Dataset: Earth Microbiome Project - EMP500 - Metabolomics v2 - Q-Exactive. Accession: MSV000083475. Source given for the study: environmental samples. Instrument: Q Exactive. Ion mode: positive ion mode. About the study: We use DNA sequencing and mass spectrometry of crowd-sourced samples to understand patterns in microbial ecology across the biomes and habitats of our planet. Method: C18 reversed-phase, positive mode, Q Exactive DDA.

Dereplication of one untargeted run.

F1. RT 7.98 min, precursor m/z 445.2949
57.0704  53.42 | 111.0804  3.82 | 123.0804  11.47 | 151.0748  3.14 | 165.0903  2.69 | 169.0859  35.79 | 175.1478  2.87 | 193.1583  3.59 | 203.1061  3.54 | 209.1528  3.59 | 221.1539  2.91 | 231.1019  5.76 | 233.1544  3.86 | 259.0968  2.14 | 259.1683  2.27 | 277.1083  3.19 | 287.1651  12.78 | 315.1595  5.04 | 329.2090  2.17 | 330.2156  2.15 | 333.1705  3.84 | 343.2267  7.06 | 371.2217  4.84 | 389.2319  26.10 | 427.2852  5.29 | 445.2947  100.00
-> Main product ions: 169.0859 C9H13O3+, 57.0704 C4H9+. Ion formula C27H41O5+; adduct and structure open. Estimated probability 1.00.

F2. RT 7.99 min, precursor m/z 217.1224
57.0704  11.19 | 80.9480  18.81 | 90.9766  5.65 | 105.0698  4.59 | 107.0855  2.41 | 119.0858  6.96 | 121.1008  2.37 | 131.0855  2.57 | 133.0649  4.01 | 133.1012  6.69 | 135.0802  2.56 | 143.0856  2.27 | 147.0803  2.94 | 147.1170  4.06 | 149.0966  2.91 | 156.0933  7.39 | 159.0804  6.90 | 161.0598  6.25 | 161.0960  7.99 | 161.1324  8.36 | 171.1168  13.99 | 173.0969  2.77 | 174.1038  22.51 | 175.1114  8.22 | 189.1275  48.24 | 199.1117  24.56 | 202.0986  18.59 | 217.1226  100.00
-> Ion formula C14H17O2+; adduct and structure open. Estimated probability 1.00.

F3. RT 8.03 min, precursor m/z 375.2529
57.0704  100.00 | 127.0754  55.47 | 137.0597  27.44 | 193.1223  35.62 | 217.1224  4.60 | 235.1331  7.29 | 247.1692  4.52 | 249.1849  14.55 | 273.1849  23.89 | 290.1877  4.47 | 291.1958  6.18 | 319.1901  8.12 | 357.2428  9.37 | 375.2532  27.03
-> Fragment formulas: 127.0754 C7H11O2+, 57.0704 C4H9+. Ion formula C23H35O4+; adduct and structure open. Estimated probability 0.96.

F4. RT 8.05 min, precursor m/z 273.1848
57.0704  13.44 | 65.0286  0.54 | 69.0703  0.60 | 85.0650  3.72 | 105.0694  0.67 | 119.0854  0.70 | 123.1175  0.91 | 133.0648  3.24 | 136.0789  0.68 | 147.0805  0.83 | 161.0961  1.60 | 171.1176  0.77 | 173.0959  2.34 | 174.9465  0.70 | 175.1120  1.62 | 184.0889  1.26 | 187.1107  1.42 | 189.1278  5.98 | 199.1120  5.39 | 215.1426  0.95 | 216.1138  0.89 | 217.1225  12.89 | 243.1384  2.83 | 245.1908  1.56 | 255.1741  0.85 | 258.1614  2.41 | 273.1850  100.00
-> Assigned ions: 217.1225 C14H17O2+, 199.1120 C14H15O+, 189.1278 C13H17O+, 57.0704 C4H9+. Ion formula C18H25O2+; adduct and structure open. Estimated probability 1.00.

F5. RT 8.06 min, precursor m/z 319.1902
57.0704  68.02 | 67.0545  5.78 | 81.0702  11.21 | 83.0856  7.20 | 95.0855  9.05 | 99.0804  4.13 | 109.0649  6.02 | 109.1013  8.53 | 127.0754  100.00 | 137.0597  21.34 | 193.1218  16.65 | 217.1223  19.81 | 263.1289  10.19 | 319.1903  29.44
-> Ion formula C19H27O4+; adduct and structure open. Estimated probability 0.98.

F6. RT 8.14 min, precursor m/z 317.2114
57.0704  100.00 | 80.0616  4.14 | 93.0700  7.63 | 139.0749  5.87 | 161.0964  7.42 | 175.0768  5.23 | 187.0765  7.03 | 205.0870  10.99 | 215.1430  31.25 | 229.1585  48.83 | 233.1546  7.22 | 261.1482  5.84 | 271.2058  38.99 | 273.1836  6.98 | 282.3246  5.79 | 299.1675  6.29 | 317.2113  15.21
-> Assigned ions: 271.2058 C19H27O+, 229.1585 C16H21O+, 215.1430 C15H19O+, 57.0704 C4H9+. Ion formula C20H29O3+; adduct and structure open. Estimated probability 1.00.

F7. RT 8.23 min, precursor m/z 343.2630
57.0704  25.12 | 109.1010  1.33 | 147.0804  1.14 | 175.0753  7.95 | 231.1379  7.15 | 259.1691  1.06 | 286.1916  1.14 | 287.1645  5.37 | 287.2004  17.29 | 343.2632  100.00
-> Fragments: 287.2004 C19H27O2+, 57.0704 C4H9+. Ion C23H35O2+, likely [M+H]+ of C23H34O2; structure open. Estimated probability 0.93.

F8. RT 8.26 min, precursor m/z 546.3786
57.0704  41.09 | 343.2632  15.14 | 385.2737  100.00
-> Ion C32H52NO6+, likely [M+NH4]+ of C32H48O6; structure open. Estimated probability 0.92.

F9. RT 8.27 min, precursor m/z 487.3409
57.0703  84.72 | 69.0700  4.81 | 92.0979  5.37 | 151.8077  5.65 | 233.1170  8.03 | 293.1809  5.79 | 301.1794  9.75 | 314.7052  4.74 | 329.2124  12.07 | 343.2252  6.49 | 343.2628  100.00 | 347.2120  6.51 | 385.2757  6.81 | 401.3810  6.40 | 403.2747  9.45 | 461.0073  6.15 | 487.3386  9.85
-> Unassigned.

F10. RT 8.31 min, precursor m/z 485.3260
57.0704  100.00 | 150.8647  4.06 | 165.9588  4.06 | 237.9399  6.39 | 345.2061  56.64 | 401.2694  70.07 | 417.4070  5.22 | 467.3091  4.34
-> Main product ions: 401.2694 C25H37O4+, 57.0704 C4H9+. Ion formula C30H45O5+; adduct and structure open. Estimated probability 0.95.

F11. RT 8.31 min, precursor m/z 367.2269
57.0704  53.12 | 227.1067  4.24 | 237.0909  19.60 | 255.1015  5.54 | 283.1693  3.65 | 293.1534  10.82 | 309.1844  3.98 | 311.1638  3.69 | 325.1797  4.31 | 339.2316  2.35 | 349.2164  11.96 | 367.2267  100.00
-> Fragments: 237.0909 C16H13O2+, 57.0704 C4H9+. Ion formula C24H31O3+; adduct and structure open. Estimated probability 0.99.

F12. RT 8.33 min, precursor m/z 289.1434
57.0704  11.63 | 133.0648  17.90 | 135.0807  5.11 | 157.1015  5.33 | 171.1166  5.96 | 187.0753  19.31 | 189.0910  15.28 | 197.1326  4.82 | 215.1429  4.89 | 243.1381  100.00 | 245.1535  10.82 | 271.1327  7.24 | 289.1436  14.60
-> Main product ions: 243.1381 C16H19O2+, 189.0910 C12H13O2+, 187.0753 C12H11O2+, 133.0648 C9H9O+. Ion formula C17H21O4+; adduct and structure open. Estimated probability 1.00.

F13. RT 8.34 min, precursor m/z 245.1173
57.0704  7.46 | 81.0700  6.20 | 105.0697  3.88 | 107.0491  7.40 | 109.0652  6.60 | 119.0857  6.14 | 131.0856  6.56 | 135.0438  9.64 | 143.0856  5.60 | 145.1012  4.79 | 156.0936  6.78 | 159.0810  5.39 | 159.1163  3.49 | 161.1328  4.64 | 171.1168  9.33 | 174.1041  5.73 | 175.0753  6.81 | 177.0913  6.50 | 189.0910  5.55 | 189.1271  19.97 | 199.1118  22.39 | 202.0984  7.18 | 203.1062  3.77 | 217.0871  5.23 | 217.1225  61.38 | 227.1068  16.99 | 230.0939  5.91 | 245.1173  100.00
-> Ion formula C15H17O3+; adduct and structure open. Estimated probability 1.00.

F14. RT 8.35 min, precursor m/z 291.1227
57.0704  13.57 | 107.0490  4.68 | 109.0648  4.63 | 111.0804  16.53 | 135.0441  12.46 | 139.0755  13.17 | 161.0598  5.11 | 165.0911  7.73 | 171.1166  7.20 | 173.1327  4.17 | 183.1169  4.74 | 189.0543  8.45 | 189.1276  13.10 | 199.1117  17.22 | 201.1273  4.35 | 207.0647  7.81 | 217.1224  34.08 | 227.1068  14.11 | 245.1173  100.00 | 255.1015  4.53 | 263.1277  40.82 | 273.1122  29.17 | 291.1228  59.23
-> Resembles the [M+H]+ spectrum of 8,9-epoxy-14-oxo-germacra-1,10E,4,5Z,7,11-trienolide (C=C1C(=O)OC2C=C(C)CCC=C(C=O)C3OC3C12, m/z 261.1121); the precursor differs by +CH2O. Likely C16H18O5, observed as [M+H]+. The formula is firmer than the structure.

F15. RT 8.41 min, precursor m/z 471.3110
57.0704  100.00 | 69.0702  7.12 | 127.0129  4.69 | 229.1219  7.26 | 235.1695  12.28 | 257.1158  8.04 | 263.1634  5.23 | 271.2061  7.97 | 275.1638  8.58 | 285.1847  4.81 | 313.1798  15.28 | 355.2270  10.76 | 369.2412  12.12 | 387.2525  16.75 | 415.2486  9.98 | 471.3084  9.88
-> Ion formula C29H43O5+; adduct and structure open. Estimated probability 0.93.

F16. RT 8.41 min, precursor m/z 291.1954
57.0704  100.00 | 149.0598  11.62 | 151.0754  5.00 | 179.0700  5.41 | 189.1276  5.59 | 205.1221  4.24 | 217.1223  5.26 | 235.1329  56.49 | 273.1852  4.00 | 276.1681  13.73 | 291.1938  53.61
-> Ion formula C18H27O3+; adduct and structure open. Estimated probability 0.99.

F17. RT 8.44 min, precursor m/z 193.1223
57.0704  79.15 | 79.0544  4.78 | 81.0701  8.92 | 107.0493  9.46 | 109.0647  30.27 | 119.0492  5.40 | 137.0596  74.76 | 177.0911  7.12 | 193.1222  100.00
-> Fragments: 137.0596 C8H9O2+, 109.0647 C7H9O+, 107.0493 C7H7O+, 57.0704 C4H9+. Ion formula C12H17O2+; adduct and structure open. Possibly formed in the source. Estimated probability 1.00.

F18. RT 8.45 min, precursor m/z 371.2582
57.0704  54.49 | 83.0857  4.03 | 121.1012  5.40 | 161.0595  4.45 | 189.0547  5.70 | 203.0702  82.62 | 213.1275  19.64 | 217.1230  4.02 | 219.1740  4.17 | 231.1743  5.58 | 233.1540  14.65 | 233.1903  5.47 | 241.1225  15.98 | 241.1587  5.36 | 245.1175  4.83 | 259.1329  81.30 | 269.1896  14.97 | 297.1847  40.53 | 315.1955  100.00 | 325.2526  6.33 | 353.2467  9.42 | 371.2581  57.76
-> Ion formula C24H35O3+; adduct and structure open. Estimated probability 0.99.

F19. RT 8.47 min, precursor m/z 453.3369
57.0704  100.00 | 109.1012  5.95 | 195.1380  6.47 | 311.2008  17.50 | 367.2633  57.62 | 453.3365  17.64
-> Fragments: 367.2633 C25H35O2+, 311.2008 C21H27O2+, 195.1380 C12H19O2+, 109.1012 C8H13+, 57.0704 C4H9+. Ion formula C30H45O3+; adduct and structure open. Estimated probability 1.00.

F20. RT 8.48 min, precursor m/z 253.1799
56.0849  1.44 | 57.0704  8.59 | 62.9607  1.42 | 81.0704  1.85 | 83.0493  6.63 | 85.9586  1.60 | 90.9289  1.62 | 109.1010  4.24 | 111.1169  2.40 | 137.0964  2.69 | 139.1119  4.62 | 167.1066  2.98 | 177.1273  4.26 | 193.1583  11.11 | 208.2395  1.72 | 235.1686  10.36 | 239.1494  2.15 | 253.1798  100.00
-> Ion C15H25O3+, likely [M+H]+ of C15H24O3; structure open. Estimated probability 0.88.

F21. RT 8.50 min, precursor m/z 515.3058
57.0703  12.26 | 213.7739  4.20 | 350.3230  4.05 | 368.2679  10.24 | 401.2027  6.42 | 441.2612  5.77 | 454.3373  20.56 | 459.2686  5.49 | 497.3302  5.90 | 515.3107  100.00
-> Not annotated.

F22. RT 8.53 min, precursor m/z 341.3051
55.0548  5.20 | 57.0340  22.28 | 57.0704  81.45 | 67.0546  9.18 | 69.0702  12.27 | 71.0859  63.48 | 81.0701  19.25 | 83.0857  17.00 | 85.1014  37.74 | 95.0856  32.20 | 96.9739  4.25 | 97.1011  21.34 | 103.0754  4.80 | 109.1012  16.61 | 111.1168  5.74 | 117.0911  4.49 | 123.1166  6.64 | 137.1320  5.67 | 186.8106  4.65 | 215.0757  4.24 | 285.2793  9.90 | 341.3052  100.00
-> Main product ions: 95.0856 C7H11+, 85.1014 C6H13+, 71.0859 C5H11+, 57.0704 C4H9+. Ion formula C21H41O3+; adduct and structure open. Class: Glycerolipids. Estimated probability 1.00.
